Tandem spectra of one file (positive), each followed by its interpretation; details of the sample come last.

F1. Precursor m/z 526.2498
- tall (over 50%): 213.123 [C10H17N2O3+]
- medium (10 to 50%): 70.065 [C4H8N+]; 116.070 [C5H10NO2+]
- short (up to 10%): 74.060 [C3H8NO+]; 490.233; 176.007; 206.098; 105.983; 58.084; 56.001
ID: Ion C23H36N5O9+, likely [M+H]+ of C23H35N5O9; structure open. Confidence 0.96. RT = 1.4 min

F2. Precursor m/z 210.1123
- tall (over 50%): 210.112 [C11H16NO3+ (precursor)]; 178.086 [C10H12NO2+ (loss of CH4O)]
- medium (10 to 50%): 150.091 [C9H12NO+ (loss of C2H4O2)]; 186.965; 84.960; 128.951; 151.039 [C8H7O3+ (loss of C3H9N)]; 192.102 [C11H14NO2+ (loss of H2O)]
- short (up to 10%): 205.929; 86.867; 165.006
ID: The ion is C11H16NO3+. Confidence 0.95. RT = 1.5 min

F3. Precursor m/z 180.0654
- tall (over 50%): 105.033 [C7H5O+ (loss of C2H5NO2)]
- medium (10 to 50%): 56.965; 97.991; 111.968; 116.972
- short (up to 10%): 70.942; 155.975; 116.002; 157.973; 139.924; 72.937; 139.982; 98.975; 106.036; 113.964; 139.963; 116.986; 174.985; 84.960; 129.979; 140.068
ID: The ion is C9H10NO3+. Class: Benzene and substituted derivatives. Confidence 0.99. RT = 1.5 min

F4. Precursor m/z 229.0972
- tall (over 50%): 229.097 [C13H13N2O2+ (precursor)]
- medium (10 to 50%): 211.086 [C13H11N2O+ (loss of H2O)]
- short (up to 10%): 160.077; 211.126; 200.918; 169.076 [C11H9N2+ (loss of C2H4O2)]; 187.087 [C11H11N2O+ (loss of C2H2O)]; 81.919; 210.951; 84.959; 51.054
ID: The ion is C13H13N2O2+. Confidence 0.99. RT = 2.0 min.
Possible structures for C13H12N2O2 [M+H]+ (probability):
- 10% CC(=O)C1=NCCc2c1[nH]c1cc(O)ccc21 (in silico)
- 90% not listed

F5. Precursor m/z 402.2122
- tall (over 50%): 202.107 [C9H16NO4+]
- medium (10 to 50%): 123.117 [C9H15+]; 402.214 [C19H32NO8+ (precursor)]; 145.049 [C6H9O4+]
- short (up to 10%): 81.070 [C6H9+]; 162.076 [C6H12NO4+]; 84.081 [C5H10N+]; 102.092; 171.907
ID: Ion C19H32NO8+, likely [M+H]+ of C19H31NO8; structure open. Class: Carboxylic acids and derivatives. Confidence 0.98. RT = 2.1 min.
Possible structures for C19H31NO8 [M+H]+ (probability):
- 22% CC1(C)CC(OC(=O)CCC(=O)O)CC(C)(C)N1CCOC(=O)CCC(=O)O (in silico)
- 78% not listed

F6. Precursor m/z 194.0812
- tall (over 50%): 91.054 [C7H7+ benzyl/tropylium]; 135.044 [C8H7O2+ (loss of C2H5NO)]; 76.040 [C2H6NO2+]
- medium (10 to 50%): 58.066 [C3H8N+]; 111.968
- short (up to 10%): 109.959; 129.979; 107.049; 71.952; 92.057; 141.971; 176.071; 70.942; 108.961; 152.995
ID: Phenylacetylglycine, O=C(O)CNC(=O)Cc1ccccc1; C10H11NO3, [M+H]+. No standard was run. Class: Carboxylic acids and derivatives. Confidence 0.91. RT = 2.1 min.
Possible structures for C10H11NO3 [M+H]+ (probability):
- 91% Phenylacetylglycine, O=C(O)CNC(=O)Cc1ccccc1
- 9% not listed

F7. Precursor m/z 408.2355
- tall (over 50%): 408.235 [C18H30N7O4+ (precursor)]; 380.240 [C17H30N7O3+ (loss of CO)]
- medium (10 to 50%): 70.065 [C4H8N+]; 157.109 [C6H13N4O+]; 195.113 [C10H15N2O2+]; 112.087 [C5H10N3+]; 363.214 [C17H27N6O3+ (loss of CH3NO)]; 212.140 [C10H18N3O2+]; 126.055 [C6H8NO2+]; 252.135 [C12H18N3O3+]
- short (up to 10%): 209.140 [C10H17N4O+]; 115.086 [C5H11N2O+]; 237.135 [C11H17N4O2+]; 140.082 [C6H10N3O+]; 98.060 [C5H8NO+]; 351.214 [C16H27N6O3+ (loss of C2H3NO)]; 167.118 [C9H15N2O+]; 169.109 [C7H13N4O+]; 192.114 [C10H14N3O+]; 381.241; 224.139 [C11H18N3O2+]; 127.087 [C6H11N2O+]; 151.123 [C9H15N2+]; 333.206; 323.222; 136.075 [C8H10NO+]; 254.159; 391.208
ID: Ion C18H30N7O4+, likely [M+H]+ of C18H29N7O4; structure open. Class: Carboxylic acids and derivatives. Confidence 0.98. RT = 2.2 min.
Possible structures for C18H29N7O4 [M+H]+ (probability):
- 14% N=C(N)NCCCC1NC(=O)C2CCCN2C(=O)C2CCCN2C(=O)CNC1=O (in silico)
- 5% N=C(N)NCCCC1NC(=O)CNC(=O)C2CCCN2C(=O)C2CCCN2C1=O (in silico)
- 81% not listed

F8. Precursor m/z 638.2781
- tall (over 50%): 70.065 [C4H8N+]
- medium (10 to 50%): 155.081 [C7H11N2O2+]; 224.103 [C10H14N3O3+]; 494.223 [C22H32N5O8+]; 127.086 [C6H11N2O+]; 242.113 [C10H16N3O4+]
- short (up to 10%): 172.108 [C7H14N3O2+]; 166.086 [C9H12NO2+]; 115.087 [C5H11N2O+]; 281.123 [C11H21O8+]; 368.154 [C14H26NO10+]; 120.081 [C8H10N+]; 350.144 [C14H24NO9+]; 299.135 [C12H19N4O5+]; 175.071 [C6H11N2O4+]; 386.168 [C15H24N5O7+]; 157.061 [C6H9N2O3+]; 169.060 [C7H9N2O3+]; 294.108 [C13H16N3O5+]; 254.114 [C11H16N3O4+]; 214.119 [C9H16N3O3+]; 340.160; 638.278 [C27H40N7O11+ (precursor)]; 212.103 [C9H14N3O3+]; 311.136; 235.108; 293.123; 437.178
ID: Ion C27H40N7O11+, likely [M+H]+ of C27H39N7O11; structure open. Class: Polypeptides. Confidence 0.91. RT = 2.2 min

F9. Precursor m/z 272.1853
- tall (over 50%): 58.066 [C3H8N+]; 272.185 [C14H26NO4+ (precursor)]
- medium (10 to 50%): 123.117 [C9H15+]
- short (up to 10%): 140.143 [C9H18N+]; 81.070 [C6H9+]; 84.081 [C5H10N+]; 115.039 [C5H7O3+]
ID: The ion is C14H26NO4+. Class: Fatty Acyls. Confidence 1.00. RT = 2.2 min

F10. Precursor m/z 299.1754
- tall (over 50%): 160.076 [C10H10NO+]
- medium (10 to 50%): 299.176 [C18H23N2O2+ (precursor)]; 152.107 [C9H14NO+]
- short (up to 10%): 197.812; 194.130; 78.994; 164.887; 173.998; 65.013 [C3HN2+]
ID: Tentative composition C18H23N2O2+. Confidence 0.72. RT = 2.3 min

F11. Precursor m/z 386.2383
- tall (over 50%): 103.039 [C4H7O3+]; 133.086 [C6H13O3+]; 89.060 [C4H9O2+]
- medium (10 to 50%): 341.180 [C14H29O9+ (loss of C2H7N)]; 87.044 [C4H7O2+]; 131.070 [C6H11O3+]; 177.112 [C8H17O4+]
- short (up to 10%): 207.122 [C9H19O5+]; 235.118; 147.065 [C6H11O4+]; 129.102; 191.092 [C8H15O5+]; 175.096 [C8H15O4+]; 323.170 [C14H27O8+ (loss of C2H9NO)]; 163.097 [C7H15O4+]; 86.096; 279.210; 59.050; 306.199; 90.957; 61.976
ID: Ion C16H36NO9+, likely [M+NH4]+ of C16H32O9; structure open. Confidence 0.96. RT = 2.3 min.
Possible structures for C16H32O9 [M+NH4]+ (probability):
- 14% CCOC(=O)COCCOCCOCCOCCOCCOCCO
- 86% not listed

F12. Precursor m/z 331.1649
- tall (over 50%): 254.117 [C16H16NO2+ (loss of C2H7NO2)]
- medium (10 to 50%): 239.118 [C15H15N2O+ (loss of C3H8O3)]; 282.113 [C17H16NO3+ (loss of CH7NO)]; 299.139 [C17H19N2O3+ (loss of CH4O)]; 331.164 [C18H23N2O4+ (precursor)]
- short (up to 10%): 255.121; 224.107 [C15H14NO+]; 102.091 [C5H12NO+]; 296.127 [C18H18NO3+ (loss of H2O + NH3)]; 308.900; 276.873; 240.100; 212.107; 218.869; 314.137; 271.145; 193.978; 111.940
ID: Tentative composition C18H23N2O4+. Confidence 0.62. RT = 2.4 min

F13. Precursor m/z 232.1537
- tall (over 50%): 172.133 [C9H18NO2+ (loss of C2H4O2)]
- medium (10 to 50%): 232.153 [C11H22NO4+ (precursor)]; 140.107 [C8H14NO+ (loss of C3H8O3)]; 95.086 [C7H11+]
- short (up to 10%): 84.960; 158.117 [C8H16NO2+ (loss of C3H6O2)]; 208.955; 151.076 [C9H11O2+ (loss of C2H11NO2)]; 119.085; 174.128; 173.136; 145.101
ID: The ion is C11H22NO4+. Confidence 0.99. RT = 2.4 min

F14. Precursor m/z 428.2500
- tall (over 50%): 89.060 [C4H9O2+]; 99.044 [C5H7O2+]; 133.086 [C6H13O3+]
- medium (10 to 50%): 87.044 [C4H7O2+]; 411.223 [C18H35O10+ (loss of NH3)]; 111.044 [C6H7O2+]; 155.070 [C8H11O3+]; 69.034 [C4H5O+]; 83.049 [C5H7O+]; 70.065
- short (up to 10%): 131.070 [C6H11O3+]; 261.133; 125.060 [C7H9O2+]; 177.112 [C8H17O4+]; 73.029 [C3H5O2+]; 129.054 [C6H9O3+]; 418.293; 137.060 [C8H9O2+]; 412.225; 81.034 [C5H5O+]; 151.096 [C6H15O4+]; 319.138; 383.906; 199.097; 173.081; 403.668; 95.048; 132.905
ID: Ion C18H38NO10+, likely [M+NH4]+ of C18H34O10; structure open. Confidence 0.96. RT = 2.4 min

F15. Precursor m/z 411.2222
- tall (over 50%): 89.060 [C4H9O2+]; 87.044 [C4H7O2+]
- medium (10 to 50%): 133.086 [C6H13O3+]; 111.044 [C6H7O2+]; 99.044 [C5H7O2+]; 69.034 [C4H5O+]; 131.070 [C6H11O3+]; 155.070 [C8H11O3+]; 83.049 [C5H7O+]
- short (up to 10%): 125.059 [C7H9O2+]; 175.096 [C8H15O4+]; 151.097 [C6H15O4+]; 73.029 [C3H5O2+]; 156.954
ID: The ion is C18H35O10+. Confidence 0.95. RT = 2.4 min

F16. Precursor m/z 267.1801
- tall (over 50%): 89.060 [C4H9O2+]; 59.050 [C3H7O+]
- medium (10 to 50%): 133.086 [C6H13O3+]; 103.075 [C5H11O2+]
- short (up to 10%): 130.086; 250.144; 147.102 [C7H15O3+]; 87.044 [C4H7O2+]; 151.096 [C6H15O4+]; 220.908; 84.960; 125.963
ID: Ion C12H27O6+, likely [M+H]+ of C12H26O6; structure open. Class: Organooxygen compounds. Confidence 0.99. RT = 2.5 min.
Possible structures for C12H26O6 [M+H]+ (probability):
- 8% CC(O)COCCOCCOCCOCC(C)O
- 5% CC(CO)OCCOCCOCCOC(C)CO
- 5% OCCCOCCOCCOCCOCCCO
- 4% CC(CO)OCC(C)OCCOCCOCCO (in silico)
- 3% CC(O)COC(C)COCCOCCOCCO (in silico)
- 75% not listed

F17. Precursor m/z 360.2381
- tall (over 50%): 360.238 [C18H34NO6+ (precursor)]; 146.117 [C7H16NO2+]; 102.091 [C5H12NO+]
- medium (10 to 50%): 123.117 [C9H15+]; 159.065 [C7H11O4+]; 106.086 [C4H12NO2+]
- short (up to 10%): 62.060 [C2H8NO+]; 81.070 [C6H9+]; 115.039 [C5H7O3+]; 84.081; 99.044; 272.866; 172.133; 147.120
ID: The ion is C18H34NO6+. Confidence 0.99. RT = 2.5 min

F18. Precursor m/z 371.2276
- tall (over 50%): 89.060 [C4H9O2+ (piece *CCOCCO)]
- medium (10 to 50%): 133.086 [C6H13O3+ (piece *CCOCCOCCO)]; 177.112 [C8H17O4+ (piece *CCOCCOCCOCCO)]
- short (up to 10%): 87.044 [C4H7O2+]; 130.086
ID: Octaethylene glycol, OCCOCCOCCOCCOCCOCCOCCOCCO; C16H34O9, [M+H]+. No standard was run. Class: Organooxygen compounds. Confidence 0.92. RT = 2.5 min.
Possible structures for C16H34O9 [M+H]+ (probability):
- 92% Octaethylene glycol, OCCOCCOCCOCCOCCOCCOCCOCCO
- 8% not listed

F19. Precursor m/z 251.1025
- tall (over 50%): 146.060 [C9H8NO+]; 174.055 [C10H8NO2+ (loss of C2H7NO2)]
- medium (10 to 50%): 94.065 [C6H8N+ (piece *c1ccccc1N)]; 88.039 [C3H6NO2+]; 158.045 [C6H8NO4+ (piece *C(=O)CC(NC(C)=O)C(=O)O)]; 192.065 [C10H10NO3+ (piece *C(CC(=O)c1ccccc1N)C(=O)O)]; 130.050 [C5H8NO3+ (piece *CC(NC(C)=O)C(=O)O)]; 70.029 [C3H4NO+]; 120.045 [C7H6NO+ (piece *C(=O)c1ccccc1N)]; 150.055 [C8H8NO2+]
- short (up to 10%): 60.045 [C2H6NO+]; 136.076 [C8H10NO+ (piece *CC(=O)c1ccccc1N)]; 163.086 [C9H11N2O+ (loss of C3H4O3)]; 99.007 [C4H3O3+]; 84.960; 209.092 [C10H13N2O3+ (loss of C2H2O)]; 233.093 [C12H13N2O3+ (loss of H2O)]; 175.059
ID: Level 2: C12H14N2O4 | [M+H]+ | C(=O)(CC(NC(C)=O)C(=O)O)c1ccccc1N. RT = 2.5 min

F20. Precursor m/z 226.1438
- tall (over 50%): 109.101 [C8H13+]
- medium (10 to 50%): 76.040 [C2H6NO2+]; 123.117 [C9H15+]; 180.138 [C11H18NO+ (loss of CH2O2)]; 81.070 [C6H9+]; 226.143 [C12H20NO3+ (precursor)]; 67.055 [C5H7+]
- short (up to 10%): 151.112 [C10H15O+ (loss of C2H5NO2)]; 69.070; 158.081; 107.086 [C8H11+]; 170.081; 112.075; 124.075; 83.049 [C5H7O+]; 133.101 [C10H13+ (loss of C2H7NO3)]; 110.105; 109.065 [C7H9O+]; 95.086 [C7H11+]; 95.049 [C6H7O+]; 208.133; 93.070 [C7H9+]; 57.070
ID: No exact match. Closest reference: *N=CC(=O)O with * = one 8:1 acyl chain ([M+H]+ 198.1125), shifted by +28.0313 (+C2H4). Formula C12H19NO3, [M+H]+. The formula is firmer than the structure. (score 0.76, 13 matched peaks). RT = 2.6 min

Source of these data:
Species: Mus musculus
Mass spectrometer: Q Exactive
Preparation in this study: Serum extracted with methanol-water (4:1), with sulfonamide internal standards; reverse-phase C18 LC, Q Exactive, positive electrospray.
This injection: treatment: sleep deprivation; extract: methanol-water (4:1); strain: C57BL/6N; material: serum; method: C18 reverse phase, positive mode, Q Exactive
Project: ONR Primary - plasma
